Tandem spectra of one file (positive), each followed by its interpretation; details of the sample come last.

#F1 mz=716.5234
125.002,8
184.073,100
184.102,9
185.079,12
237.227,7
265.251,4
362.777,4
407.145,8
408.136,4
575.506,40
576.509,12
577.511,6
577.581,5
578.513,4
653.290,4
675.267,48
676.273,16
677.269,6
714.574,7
Composition C39H75NO8P+; not identified further. Observed at 9.4 min.
Fragment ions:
265.251 C18H33O+
575.506 C37H67O4+
578.513 C36H68NO4+

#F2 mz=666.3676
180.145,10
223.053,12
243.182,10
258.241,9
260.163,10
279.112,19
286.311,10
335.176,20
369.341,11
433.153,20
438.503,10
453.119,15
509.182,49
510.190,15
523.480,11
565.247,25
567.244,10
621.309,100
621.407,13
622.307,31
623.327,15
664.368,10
Formula C37H44FN9O2 ([M+H]+), rings plus double bonds: 20. No structure assigned. Observed at 9.8 min.
Fragment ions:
180.145 C5H18N5O2+
243.182 C11H23N4O2+
335.176 C21H23N2O2+
453.119 C23H14FN8O2+
509.182 C27H22FN8O2+
510.190 C27H23FN8O2+•
565.247 C31H30FN8O2+
621.309 C35H38FN8O2+ (loss of C2H7N)
622.307 C34H37FN9O2+ (loss of C3H8)
623.327 C35H40FN8O2+ (loss of C2H5N)

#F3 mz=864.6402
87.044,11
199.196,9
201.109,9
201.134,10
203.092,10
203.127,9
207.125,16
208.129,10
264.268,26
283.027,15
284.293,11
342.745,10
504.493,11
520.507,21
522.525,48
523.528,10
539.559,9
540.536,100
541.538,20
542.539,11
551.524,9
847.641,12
Likely formula C46H89NO13 ([M+H]+, ion C46H90NO13+). Observed at 11.0 min.
Fragment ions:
87.044 C4H7O2+
203.092 C9H15O5+
203.127 C10H19O4+
207.125 C12H17NO2+•
264.268 C18H34N+
284.293 C18H38NO+
520.507 C34H66NO2+
522.525 C34H68NO2+
540.536 C34H70NO3+

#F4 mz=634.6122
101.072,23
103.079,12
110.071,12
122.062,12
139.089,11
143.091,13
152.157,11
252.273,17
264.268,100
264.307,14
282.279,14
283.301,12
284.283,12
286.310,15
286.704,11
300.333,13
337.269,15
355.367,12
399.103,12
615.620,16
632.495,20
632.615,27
Cer 18:1;O2/23:1, C41H79NO3, [M+H]+; ceramide by its class-specific fragments. Observed at 12.3 min.
Fragment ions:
264.268 C18H34N+
282.279 C18H36NO+
286.310 C18H40NO+

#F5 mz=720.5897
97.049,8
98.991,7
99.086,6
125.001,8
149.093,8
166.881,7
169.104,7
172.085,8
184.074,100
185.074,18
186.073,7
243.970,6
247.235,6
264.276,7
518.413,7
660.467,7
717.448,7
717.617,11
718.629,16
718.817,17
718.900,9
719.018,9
Level 3: PC O-32:0 | C40H82NO7P | [M+H]+. Observed at 12.5 min.

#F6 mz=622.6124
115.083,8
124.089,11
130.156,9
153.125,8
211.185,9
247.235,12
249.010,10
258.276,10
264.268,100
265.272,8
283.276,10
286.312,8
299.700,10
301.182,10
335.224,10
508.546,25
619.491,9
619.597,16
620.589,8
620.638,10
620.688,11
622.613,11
Lipid: Cer 18:1;O2/22:0 (C40H79NO3, [M+H]+). Observed at 12.7 min.
Fragment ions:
264.268 C18H34N+
508.546 C34H70NO+
622.613 precursor

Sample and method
Species named by the depositors: Pseudomonas aeruginosa group
Instrument: maXis
Run details: material: sputum culture in artificial CF medium; setting: pH 5.5; health: cystic fibrosis
Data set: WinCF pH Experiments
